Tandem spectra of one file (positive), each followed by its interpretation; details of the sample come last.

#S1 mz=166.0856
103.0563/4; 120.0798/100 (C8H10N+ (CH2O2 lost)); 121.0832/6
131.0469/4; 166.0861/47 (C9H12NO2+ precursor)
Annotation: Putatively Phenylalanine (C9H11NO2, [M+H]+): NC(Cc1ccccc1)C(=O)O. Compound class: Organic acids and derivatives > Carboxylic acids and derivatives. RT 0.5 min.

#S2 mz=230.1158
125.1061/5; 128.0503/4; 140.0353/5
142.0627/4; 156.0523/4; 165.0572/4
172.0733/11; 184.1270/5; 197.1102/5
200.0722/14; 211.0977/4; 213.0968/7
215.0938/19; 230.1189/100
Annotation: Unassigned. RT 0.7 min.

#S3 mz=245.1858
86.0963/100 (C5H12N+); 87.0976/4; 96.0445/4 (C5H6NO+)
103.0506/4 (C3H7N2O2+); 116.9834/4; 124.0835/4
137.0938/4; 162.9836/4; 168.0910/4
191.0867/6; 199.1819/4; 205.0878/6
234.0804/5; 245.1839/39 (C12H25N2O3+ precursor)
Annotation: Ion C12H25N2O3+, likely [M+H]+ of C12H24N2O3; structure open. Class: Carboxylic acids and derivatives. Estimated probability 0.92. RT 2.2 min.
Candidates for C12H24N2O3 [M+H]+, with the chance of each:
- Leucylleucine, CC(C)CC(N)C(=O)NC(CC(C)C)C(=O)O 23%
- H-Leu-Ile-OH, CCC(C)C(NC(=O)C(N)CC(C)C)C(=O)O 19%
- H-Ile-Leu-OH, CCC(C)C(N)C(=O)NC(CC(C)C)C(=O)O 7%
- Isoleucylisoleucine, CCC(C)C(N)C(=O)NC(C(=O)O)C(C)CC 4%
- other 47%

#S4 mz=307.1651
122.0593/18 (C7H8NO+); 138.0909/23 (C8H12NO+); 144.0914/9
150.0543/22 (C8H8NO2+); 166.0592/10; 230.1239/11
244.1318/21 (C15H18NO2+ (CH5NO2 lost)); 272.1268/16 (C16H18NO3+ (H2O + NH3 lost)); 273.1262/13
284.1366/10; 289.1546/100 (C16H21N2O3+ (H2O lost)); 290.1372/42 (C16H20NO4+ (NH3 lost))
290.1595/20; 305.1024/10
Annotation: Composition C16H23N2O4+; not identified further. Estimated probability 0.95. RT 2.8 min.
Candidates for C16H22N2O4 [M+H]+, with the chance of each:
- Phthoxazolin B, CC(=CC=CC=CC(O)c1cnco1)C(O)C(C)(C)C(N)=O 14%
- 1,4-bis(7-oxoazepan-2-yl)but-2-ene-1,4-dione, O=C1CCCCC(C(=O)C=CC(=O)C2CCCCC(=O)N2)N1 4%
- CC(C=CC(N)=O)=CC(C)C(=O)C=CCC1CC(=O)NC1O (in silico) 4%
- other 78%

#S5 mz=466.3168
76.0401/5; 119.0852/8; 142.0813/6
227.1369/4; 227.1813/4; 237.1085/4
319.2432/9 (C24H31+); 337.2533/28 (C24H33O+); 412.2848/100 (C26H38NO3+ (3 H2O lost))
413.2902/24; 430.2972/23; 431.3043/10
448.3105/8; 449.3049/5
Annotation: C26H43NO6, [M+H]+: glycocholic acid or an isomer (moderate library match). CC(CCC(=O)NCC(=O)O)C1CCC2C3C(O)CC4CC(O)CCC4(C)C3CC(O)C12C Alternative with the same formula: glycohyocholic acid (CC(CCC(=O)NCC(=O)O)C1CCC2C3C(O)C(O)C4CC(O)CCC4(C)C3CCC12C). RT 3.2 min.

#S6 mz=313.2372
81.0693/16 (C6H9+); 107.0838/14; 119.0877/12
121.0997/12 (C9H13+); 147.1154/10 (C11H15+); 149.0581/14
159.1157/11 (C12H15+); 209.1504/17; 235.1720/14
241.1951/13 (C18H25+ (H8O4 lost)); 259.2077/14; 277.2162/100 (C18H29O2+ (2 H2O lost))
278.2213/11; 295.2252/12 (C18H31O3+ (H2O lost))
Annotation: Composition C18H33O4+; not identified further. Estimated probability 0.99. RT 3.7 min.
Candidates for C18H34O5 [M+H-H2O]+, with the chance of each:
- CCC(O)C(O)CC1C(O)CCC1CCCCCCCC(=O)O (in silico) 7%
- other 93%

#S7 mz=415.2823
81.0757/6; 108.0895/5; 147.1145/8
161.1298/5; 163.1515/6; 169.1324/5
175.1451/8; 201.1618/7; 215.1791/5 (C16H23+)
261.1879/5; 339.2645/11 (C22H36NaO+ (C2H4O3 lost)); 357.2759/47
358.2868/19 (C24H38O2+•); 415.2793/100 (C24H40NaO4+ precursor)
Annotation: ChenoDeoxyCholic acid, CC(CCC(=O)O)C1CCC2C3C(O)CC4CC(O)CCC4(C)C3CCC12C or a close isomer (C24H40O4, [M+Na]+). Class: Steroids and steroid derivatives. Estimated probability 0.93. RT 4.2 min.
Candidates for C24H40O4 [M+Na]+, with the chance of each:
- Deoxycholic acid, CC(CCC(=O)O)C1CCC2C3CCC4CC(O)CCC4(C)C3CC(O)C12C 20%
- CC(CCC(=O)O)C1CCC2C3CCC4CC(O)CCC4(C)C3C(O)CC12C 12%
- 1beta,3alpha-Dihydroxy-5beta-cholan-24-oic Acid, CC(CCC(=O)O)C1CCC2C3CCC4CC(O)CC(O)C4(C)C3CCC12C 11%
- ChenoDeoxyCholic acid, CC(CCC(=O)O)C1CCC2C3C(O)CC4CC(O)CCC4(C)C3CCC12C 11%
- Hyodeoxycholic acid, CC(CCC(=O)O)C1CCC2C3CC(O)C4CC(O)CCC4(C)C3CCC12C 7%
- other 39%

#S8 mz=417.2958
106.0497/19 (C3H8NO3+); 145.0592/37; 163.0729/30
219.2092/5 (C16H27+); 237.2214/23 (C16H29O+); 266.2469/21 (C17H32NO+)
284.2557/17 (C17H34NO2+); 294.2420/6 (C18H32NO2+); 312.2532/100 (C18H34NO3+)
313.2591/17; 381.2701/19; 399.2846/64 (C21H39N2O5+ (H2O lost))
400.2905/21; 417.2935/17 (C21H41N2O6+ precursor)
Annotation: Ion C21H41N2O6+, likely [M+H]+ of C21H40N2O6; structure open. Class: Carboxylic acids and derivatives. Estimated probability 0.97. RT 4.5 min.
Candidates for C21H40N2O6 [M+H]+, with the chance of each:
- CCCCCCCCCCCCCC(O)CC(=O)NCC(=O)NC(CO)C(=O)O (in silico) 20%
- CC(C)CCCCCCCCCCC(O)CC(=O)NCC(=O)NC(CO)C(=O)O (in silico) 4%
- other 76%

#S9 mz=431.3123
106.0495/27 (C3H8NO3+); 145.0627/32; 163.0750/18 (C10H11O2+)
187.0723/10; 233.2299/11; 280.2626/33 (C18H34NO+)
298.2726/32 (C18H36NO2+); 326.2679/100 (C19H36NO3+); 327.2673/15
413.2981/66 (C22H41N2O5+ (H2O lost)); 414.2995/16; 415.3235/10
429.3145/8; 431.3116/9 (C22H43N2O6+ precursor)
Annotation: Ion C22H43N2O6+, likely [M+H]+ of C22H42N2O6; structure open. Class: Carboxylic acids and derivatives. Estimated probability 0.95. RT 4.8 min.
Candidates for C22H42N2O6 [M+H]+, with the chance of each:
- N-3-hydroxy-13-methyl-hexadecanoyl glycyl-serine, CC(C)CCCCCCCCCCCC(O)CC(=O)NCC(=O)NC(CO)C(=O)O 46%
- CCCCCCCCCCCCCCC(O)CC(=O)NCC(=O)NC(CO)C(=O)O (in silico) 4%
- other 50%

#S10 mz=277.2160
79.0524/3; 93.0694/6 (C7H9+); 95.0865/3
121.1012/10 (C9H13+); 133.1029/3; 135.1165/6 (C10H15+)
149.1356/4; 175.1506/3; 199.1476/3 (C15H19+ (C3H10O2 lost))
203.1752/3; 235.1672/3 (C15H23O2+ (C3H6 lost)); 242.2015/3 (C18H26+•)
259.2038/4 (C18H27O+ (H2O lost)); 277.2159/100 (C18H29O2+ precursor)
Annotation: Composition C18H29O2+; not identified further. Estimated probability 1.00. RT 4.9 min.

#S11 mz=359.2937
95.0846/8 (C7H11+); 135.1160/8 (C10H15+); 149.1313/9 (C11H17+)
163.1451/9; 177.1622/10 (C13H21+); 189.1645/7 (C14H21+)
191.1746/7; 195.1370/19 (C12H19O2+); 209.1537/8 (C13H21O2+)
249.1855/12 (C16H25O2+); 263.2019/9; 323.2713/18 (C24H35+ (2 H2O lost))
341.2824/15 (C24H37O+ (H2O lost)); 359.2925/100 (C24H39O2+ precursor)
Annotation: Composition C24H39O2+; not identified further. Class: Steroids and steroid derivatives. Estimated probability 1.00. RT 5.2 min.

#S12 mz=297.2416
81.0703/12 (C6H9+); 95.0859/6 (C7H11+); 107.0846/7 (C8H11+)
109.1017/10 (C8H13+); 135.1169/7 (C10H15+); 147.1149/7
161.1328/9 (C12H17+); 189.1099/8; 243.2055/14
261.2217/34 (C18H29O+ (2 H2O lost)); 262.2225/6; 279.2311/100 (C18H31O2+ (H2O lost))
280.2352/23; 297.2424/29 (C18H33O3+ precursor)
Annotation: Ion C18H33O3+, likely [M+H]+ of C18H32O3; structure open. Class: Fatty Acyls. Estimated probability 0.88. RT 5.3 min.

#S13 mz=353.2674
81.0681/15; 107.0855/12 (C8H11+); 121.1031/11
123.1164/11 (C9H15+); 131.0827/13; 145.1010/21 (C11H13+)
149.1319/27 (C11H17+); 159.1145/11; 161.1329/11 (C12H17+)
173.1331/21 (C13H17+); 243.2114/33 (C18H27+); 261.2212/100 (C18H29O+ (C3H8O3 lost))
262.2182/25; 353.2691/32 (C21H37O4+ precursor)
Annotation: Ion C21H37O4+, likely [M+H]+ of C21H36O4; structure open. Estimated probability 0.93. RT 5.5 min.
